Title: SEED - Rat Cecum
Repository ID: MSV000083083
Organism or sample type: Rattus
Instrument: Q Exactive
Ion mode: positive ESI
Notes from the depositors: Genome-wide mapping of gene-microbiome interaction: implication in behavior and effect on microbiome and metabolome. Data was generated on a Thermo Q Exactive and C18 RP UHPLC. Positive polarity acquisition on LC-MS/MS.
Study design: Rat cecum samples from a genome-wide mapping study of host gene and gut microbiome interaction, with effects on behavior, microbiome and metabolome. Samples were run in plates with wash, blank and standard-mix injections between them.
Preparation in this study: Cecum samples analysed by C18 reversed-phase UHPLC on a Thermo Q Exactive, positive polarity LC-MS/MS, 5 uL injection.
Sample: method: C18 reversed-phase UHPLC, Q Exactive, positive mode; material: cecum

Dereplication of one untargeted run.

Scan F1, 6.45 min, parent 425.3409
dominant (60-100%): 425.340 [C29H45O2+ (precursor)]	95.086 [C7H11+]	161.133 [C12H17+]	121.101 [C9H13+]	149.132 [C11H17+]	135.116 [C10H15+]
major (25-60%): 81.070 [C6H9+]	109.101 [C8H13+]	133.101 [C10H13+]	119.085 [C9H11+]	175.148 [C13H19+]	107.085 [C8H11+]	147.117 [C11H15+]	159.117 [C12H15+]	177.164 [C13H21+]	123.117 [C9H15+]	93.070 [C7H9+]	105.070 [C8H9+]
minor (5-25%): 97.065 [C6H9O+]	189.164 [C14H21+]	187.148 [C14H19+]	203.179 [C15H23+]	131.085 [C10H11+]	163.148 [C12H19+]	201.163 [C15H21+]	157.101 [C12H13+]	173.133 [C13H17+]	145.101 [C11H13+]
Which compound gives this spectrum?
The ion is C29H45O2+. Confidence 1.00.

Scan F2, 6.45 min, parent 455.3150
dominant (60-100%): 149.096 [C10H13O+]
major (25-60%): 455.313 [C29H43O4+ (precursor)]	55.055 [C4H7+]	409.309 [C28H41O2+ (loss of CH2O2)]
minor (5-25%): 155.010	187.148 [C14H19+]	185.132 [C14H17+]	161.133 [C12H17+]	83.049 [C5H7O+]	98.984	437.305 [C29H41O3+ (loss of H2O)]	95.086 [C7H11+]	199.148 [C15H19+]	205.158 [C14H21O+]	231.137 [C15H19O2+]	233.153 [C15H21O2+]	107.085 [C8H11+]	159.116 [C12H15+]	123.117 [C9H15+]	391.297	137.096 [C9H13O+]	175.149	410.311	157.102 [C12H13+]	304.842	260.813	81.070 [C6H9+]	135.116 [C10H15+]
What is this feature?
The ion is C29H43O4+. Confidence 0.97.

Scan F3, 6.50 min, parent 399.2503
dominant (60-100%): 199.073 [C6H16O5P+]	57.070 [C4H9+]
major (25-60%): 101.096 [C6H13O+]	55.055 [C4H7+]	83.086 [C6H11+]	299.162 [C12H28O6P+ (loss of C6H12O)]
minor (5-25%): 143.011 [C2H8O5P+]	98.984 [H4O4P+]	59.050 [C3H7O+]	125.000 [C2H6O4P+]
trace (0-5%): 64.978
Best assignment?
C18H39O7P, seen as [M+H]+; assigned to Tri(butoxyethyl)phosphate, CCCCOCCOP(=O)(OCCOCCCC)OCCOCCCC. Confidence 0.97.
Possible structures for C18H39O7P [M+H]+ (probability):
- Tri(butoxyethyl)phosphate, CCCCOCCOP(=O)(OCCOCCCC)OCCOCCCC, p=97%
- something else, p=3%

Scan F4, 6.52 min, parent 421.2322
dominant (60-100%): 421.232 [C18H39NaO7P+ (precursor)]
major (25-60%): 146.982 [C2H5NaO4P+]	321.143 [C12H27NaO6P+ (loss of C6H12O)]
minor (5-25%): 221.055 [C6H15NaO5P+]	203.044 [C6H13NaO4P+]
trace (0-5%): 340.832
What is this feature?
C18H39NaO7P+; most likely C18H39O7P as [M+Na]+. No structure assigned. Confidence 1.00.
Possible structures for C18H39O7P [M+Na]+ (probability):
- Tri(butoxyethyl)phosphate, CCCCOCCOP(=O)(OCCOCCCC)OCCOCCCC, p=17%
- something else, p=83%

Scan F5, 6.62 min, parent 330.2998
dominant (60-100%): 312.289 [C19H38NO2+ (loss of H2O)]
major (25-60%): 60.045 [C2H6NO+]	252.269 [C17H34N+ (loss of C2H6O3)]	270.279 [C17H36NO+ (loss of C2H4O2)]	95.086 [C7H11+]
minor (5-25%): 81.070 [C6H9+]	294.278 [C19H36NO+ (loss of 2 H2O)]	67.055 [C5H7+]	109.101 [C8H13+]	83.086 [C6H11+]	97.101 [C7H13+]	313.292	106.087 [C4H12NO2+]	69.070 [C5H9+]
trace (0-5%): 91.081	123.116	102.012
Identity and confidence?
C19H40NO3+; most likely C19H39NO3 as [M+H]+. No structure assigned. Confidence 0.99.

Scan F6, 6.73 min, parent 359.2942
dominant (60-100%): 135.117 [C10H15+]	359.294 [C24H39O2+ (precursor)]	95.085 [C7H11+]	121.101 [C9H13+]	149.132 [C11H17+]	81.070 [C6H9+]
major (25-60%): 109.101 [C8H13+]	107.085 [C8H11+]	163.148 [C12H19+ (loss of C12H20O2)]	93.070 [C7H9+]	195.138 [C12H19O2+ (loss of C12H20)]
minor (5-25%): 67.055 [C5H7+]	181.122 [C11H17O2+ (loss of C13H22)]	123.117 [C9H15+]	133.101 [C10H13+]	83.086 [C6H11+]	161.132 [C12H17+ (loss of C12H22O2)]	147.117 [C11H15+]	177.127 [C12H17O+ (loss of C12H22O)]	177.164 [C13H21+ (loss of C11H18O2)]	189.164 [C14H21+ (loss of C10H18O2)]	175.148 [C13H19+ (loss of C11H20O2)]	69.070 [C5H9+]	249.185 [C16H25O2+ (loss of C8H14)]	163.112 [C11H15O+ (loss of C13H24O)]	209.154 [C13H21O2+ (loss of C11H18)]	167.107 [C10H15O2+ (loss of C14H24)]	203.180 [C15H23+ (loss of C9H16O2)]
Identity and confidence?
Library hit: Lithocholic acid; C24H40O3; [M+H-H2O]+; CC(CCC(=O)O)C1CCC2C3CCC4CC(O)CCC4(C)C3CCC12C.

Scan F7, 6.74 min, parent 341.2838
dominant (60-100%): 341.283 [C24H37O+ (precursor)]	323.273 [C24H35+ (loss of H2O)]
major (25-60%): 301.140
minor (5-25%): 95.085 [C7H11+]	135.117 [C10H15+]	213.164 [C16H21+ (loss of C8H16O)]	159.117 [C12H15+ (loss of C12H22O)]	81.070 [C6H9+]	241.196 [C18H25+ (loss of C6H12O)]	109.101 [C8H13+]	227.180 [C17H23+ (loss of C7H14O)]	173.132 [C13H17+ (loss of C11H20O)]	199.148 [C15H19+ (loss of C9H18O)]	107.085 [C8H11+]	149.132 [C11H17+ (loss of C13H20O)]
trace (0-5%): 161.132 [C12H17+ (loss of C12H20O)]	215.179 [C16H23+ (loss of C8H14O)]	121.101 [C9H13+]	133.101 [C10H13+]	324.277	163.149 [C12H19+ (loss of C12H18O)]	189.163 [C14H21+ (loss of C10H16O)]	175.148 [C13H19+ (loss of C11H18O)]	147.117 [C11H15+ (loss of C13H22O)]	203.179 [C15H23+ (loss of C9H14O)]	93.070 [C7H9+]	85.064 [C5H9O+]	80.010
Annotation?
The ion is C24H37O+. Class: Steroids and steroid derivatives. Confidence 1.00.
Possible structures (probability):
- CC(CCC=O)C1CCC2C3CCC4CC(O)CCC4(C)C3=CCC12C as [M+H-H2O]+, p=4%
- CC(=O)CCCC1CCC2C3CC=C4CC(O)CCC4(C)C3CCC12C as [M+H-H2O]+, p=3%
- Lithocholic acid, CC(CCC(=O)O)C1CCC2C3CCC4CC(O)CCC4(C)C3CCC12C as [M+H-2H2O]+, p=3%
- something else, p=90%

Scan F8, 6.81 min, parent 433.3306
dominant (60-100%): 273.221 [C19H29O+ (loss of C8H16O3)]	255.210 [C19H27+ (loss of C8H18O4)]
minor (5-25%): 415.319 [C27H43O3+ (loss of H2O)]	274.224	147.116 [C11H15+]	433.331 [C27H45O4+ (precursor)]	256.214	161.133 [C12H17+]	173.133 [C13H17+]	85.065 [C5H9O+]	357.280 [C24H37O2+ (loss of C3H8O2)]	113.060 [C6H9O2+]	159.117 [C12H15+]	145.101 [C11H13+]	416.324	121.101 [C9H13+]
trace (0-5%): 133.101	143.107	107.085	95.086	119.086	81.070	397.311	67.055	185.132
What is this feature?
The ion is C27H45O4+. Confidence 1.00.

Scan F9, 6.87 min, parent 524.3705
dominant (60-100%): 184.073 [C5H15NO4P+]	104.107 [C5H14NO+]
minor (5-25%): 86.096 [C5H12N+]	524.367 [C26H55NO7P+ (precursor)]	125.000 [C2H6O4P+]
trace (0-5%): 506.358	60.081
What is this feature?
Level 3: LPC 18:0 | C26H54NO7P | [M+H]+.

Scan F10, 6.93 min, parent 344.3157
dominant (60-100%): 326.304 [C20H40NO2+ (loss of H2O)]
major (25-60%): 60.045 [C2H6NO+]	266.284 [C18H36N+ (loss of C2H6O3)]	81.070 [C6H9+]
minor (5-25%): 284.295 [C18H38NO+ (loss of C2H4O2)]	67.055 [C5H7+]	95.085 [C7H11+]	327.309	277.919	55.055 [C4H7+]	97.101 [C7H13+]
What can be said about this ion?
[M+H]+ of Cer 20:0;O2, C20H41NO3. Confidence 0.91.

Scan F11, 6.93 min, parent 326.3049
dominant (60-100%): 326.305 [C20H40NO2+ (precursor)]	60.045 [C2H6NO+]
major (25-60%): 266.284 [C18H36N+ (loss of C2H4O2)]	95.086 [C7H11+]
minor (5-25%): 95.016	284.294 [C18H38NO+ (loss of C2H2O)]	81.070 [C6H9+]	272.872	67.055 [C5H7+]	109.101 [C8H13+]	308.293	52.952	126.995
trace (0-5%): 248.965
Which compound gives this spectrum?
The ion is C20H40NO2+. Confidence 1.00.

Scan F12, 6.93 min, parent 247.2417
dominant (60-100%): 247.242 [C18H31+ (precursor)]
major (25-60%): 121.101 [C9H13+ (loss of C9H18)]	135.117 [C10H15+ (loss of C8H16)]	95.085 [C7H11+ (loss of C11H20)]	149.132 [C11H17+ (loss of C7H14)]	93.070 [C7H9+ (loss of C11H22)]	107.085 [C8H11+ (loss of C10H20)]
minor (5-25%): 81.070 [C6H9+ (loss of C12H22)]	163.148 [C12H19+ (loss of C6H12)]	177.164 [C13H21+ (loss of C5H10)]	67.054 [C5H7+ (loss of C13H24)]	109.101 [C8H13+ (loss of C10H18)]	191.179 [C14H23+ (loss of C4H8)]	124.087	69.070 [C5H9+ (loss of C13H22)]	123.117 [C9H15+ (loss of C9H16)]	79.054 [C6H7+ (loss of C12H24)]	55.055 [C4H7+ (loss of C14H24)]	83.086 [C6H11+ (loss of C12H20)]
trace (0-5%): 71.086 [C5H11+ (loss of C13H20)]	151.148 [C11H19+ (loss of C7H12)]	209.769
Best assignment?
The ion is C18H31+. Confidence 1.00.

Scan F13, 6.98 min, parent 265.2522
dominant (60-100%): 265.252 [C18H33O+ (precursor)]	83.086 [C6H11+ (loss of C12H22O)]	95.085 [C7H11+ (loss of C11H22O)]
major (25-60%): 69.070 [C5H9+ (loss of C13H24O)]	247.242 [C18H31+ (loss of H2O)]	81.070 [C6H9+ (loss of C12H24O)]	97.101 [C7H13+ (loss of C11H20O)]	135.117 [C10H15+ (loss of C8H18O)]	109.101 [C8H13+ (loss of C10H20O)]	121.101 [C9H13+ (loss of C9H20O)]	57.070 [C4H9+]
minor (5-25%): 93.070 [C7H9+ (loss of C11H24O)]	149.132 [C11H17+ (loss of C7H16O)]	151.148 [C11H19+ (loss of C7H14O)]	55.055 [C4H7+]	107.086 [C8H11+ (loss of C10H22O)]	111.117 [C8H15+ (loss of C10H18O)]	67.055 [C5H7+ (loss of C13H26O)]	163.148 [C12H19+ (loss of C6H14O)]	177.163 [C13H21+ (loss of C5H12O)]	137.133 [C10H17+ (loss of C8H16O)]	123.117 [C9H15+ (loss of C9H18O)]	241.154	85.101 [C6H13+ (loss of C12H20O)]	72.892
trace (0-5%): 57.895
Identity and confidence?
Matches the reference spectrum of FA 18:1: C18H34O2, ion [M+H-H2O]+.

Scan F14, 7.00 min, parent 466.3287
dominant (60-100%): 294.315 [C20H40N+ (loss of C3H9O6P)]
major (25-60%): 312.325 [C20H42NO+ (loss of C3H7O5P)]
minor (5-25%): 466.332 [C23H49NO6P+ (precursor)]	448.318 [C23H47NO5P+ (loss of H2O)]	295.318	84.081 [C5H10N+]
trace (0-5%): 155.011 [C3H8O5P+]	246.125 [C11H21NO3P+]	440.002	279.009	462.000	348.860	315.874	250.183	57.071
What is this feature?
C23H49NO6P+; most likely C23H48NO6P as [M+H]+. No structure assigned. Class: Glycerophospholipids. Confidence 0.96.
Possible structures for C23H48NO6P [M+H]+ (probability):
- CCCCCCCCC=CCCCCCCCCNCCOP(=O)(O)OCC(O)CO (in silico), p=9%
- something else, p=91%

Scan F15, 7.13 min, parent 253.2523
dominant (60-100%): 57.070 [C4H9+ (loss of C13H24O)]	71.086 [C5H11+ (loss of C12H22O)]
major (25-60%): 141.127 [C9H17O+ (loss of C8H16)]	81.070 [C6H9+ (loss of C11H24O)]	123.117 [C9H15+ (loss of C8H18O)]	95.086 [C7H11+ (loss of C10H22O)]	67.054 [C5H7+ (loss of C12H26O)]	109.101 [C8H13+ (loss of C9H20O)]
minor (5-25%): 253.251 [C17H33O+ (precursor)]	69.070 [C5H9+ (loss of C12H24O)]	83.086 [C6H11+ (loss of C11H22O)]	97.101 [C7H13+ (loss of C10H20O)]	87.977	141.118	73.065 [C4H9O+ (loss of C13H24)]	71.982	50.077
Best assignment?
The ion is C17H33O+. Confidence 1.00.

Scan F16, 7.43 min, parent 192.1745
dominant (60-100%): 192.174 [C13H22N+ (precursor)]
minor (5-25%): 121.101 [C9H13+ (loss of C4H9N)]	148.112 [C10H14N+ (loss of C3H8)]	95.085 [C7H11+ (loss of C6H11N)]	133.064	135.116 [C10H15+ (loss of C3H7N)]
trace (0-5%): 169.990	146.974	109.101 [C8H13+ (loss of C5H9N)]	107.085 [C8H11+ (loss of C5H11N)]	69.070 [C5H9+ (loss of C8H13N)]	149.131	149.116
Best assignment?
The ion is C13H22N+. Confidence 0.99.

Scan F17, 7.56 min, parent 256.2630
dominant (60-100%): 256.263 [C16H34NO+ (precursor)]
minor (5-25%): 88.076 [C4H10NO+ (loss of C12H24)]	102.091 [C5H12NO+ (loss of C11H22)]
trace (0-5%): 57.070 [C4H9+ (loss of C12H25NO)]	69.070 [C5H9+ (loss of C11H25NO)]	116.107 [C6H14NO+ (loss of C10H20)]	71.086 [C5H11+ (loss of C11H23NO)]
Which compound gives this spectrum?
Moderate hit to Palmitamide, CCCCCCCCCCCCCCCC(N)=O; C16H33NO as [M+H]+. The formula is firmer than the structure. Branching and double-bond position are not determined by this spectrum.

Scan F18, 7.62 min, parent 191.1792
dominant (60-100%): 191.179 [C14H23+ (precursor)]
major (25-60%): 121.101 [C9H13+ (loss of C5H10)]	95.085 [C7H11+ (loss of C7H12)]	135.117 [C10H15+ (loss of C4H8)]	107.085 [C8H11+ (loss of C6H12)]	109.101 [C8H13+ (loss of C6H10)]
minor (5-25%): 93.070 [C7H9+ (loss of C7H14)]	69.070 [C5H9+ (loss of C9H14)]	148.112	149.132 [C11H17+ (loss of C3H6)]	83.086 [C6H11+ (loss of C8H12)]	97.101 [C7H13+ (loss of C7H10)]	81.070 [C6H9+ (loss of C8H14)]
trace (0-5%): 55.055 [C4H7+ (loss of C10H16)]	123.117 [C9H15+ (loss of C5H8)]	136.120	79.054 [C6H7+ (loss of C8H16)]	67.054	57.070	108.089	87.937
Best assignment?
The ion is C14H23+. Confidence 1.00.

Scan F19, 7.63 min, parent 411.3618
dominant (60-100%): 411.362 [C29H47O+ (precursor)]	163.148 [C12H19+]
major (25-60%): 95.085 [C7H11+]	107.086 [C8H11+]	121.101 [C9H13+]	109.101 [C8H13+]	135.117 [C10H15+]	149.132 [C11H17+]	189.164 [C14H21+]	203.180 [C15H23+]	123.117 [C9H15+]	177.164 [C13H21+]	81.070 [C6H9+]
minor (5-25%): 93.070 [C7H9+]	133.101 [C10H13+]	187.148 [C14H19+]	119.085 [C9H11+]	191.180 [C14H23+]	161.132 [C12H17+]	175.149 [C13H19+]	231.211 [C17H27+ (loss of C12H20O)]	156.855	171.189	393.354	147.117 [C11H15+]	179.143 [C12H19O+]	201.164 [C15H21+]	66.921
What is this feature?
The ion is C29H47O+. Confidence 1.00.

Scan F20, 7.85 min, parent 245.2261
dominant (60-100%): 245.226 [C18H29+ (precursor)]
major (25-60%): 133.101 [C10H13+ (loss of C8H16)]	119.085 [C9H11+ (loss of C9H18)]	161.132 [C12H17+ (loss of C6H12)]
minor (5-25%): 121.101 [C9H13+ (loss of C9H16)]	95.085 [C7H11+ (loss of C11H18)]	175.148 [C13H19+ (loss of C5H10)]	81.070 [C6H9+ (loss of C12H20)]	93.070 [C7H9+ (loss of C11H20)]	105.070 [C8H9+ (loss of C10H20)]	163.148 [C12H19+ (loss of C6H10)]	189.164 [C14H21+ (loss of C4H8)]	147.116 [C11H15+ (loss of C7H14)]	67.054 [C5H7+ (loss of C13H22)]	91.054 [C7H7+ (loss of C11H22)]	149.132 [C11H17+ (loss of C7H12)]	163.109	123.117 [C9H15+ (loss of C9H14)]	107.086 [C8H11+ (loss of C10H18)]	102.969
trace (0-5%): 105.906	70.927
What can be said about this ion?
The ion is C18H29+. Confidence 1.00.
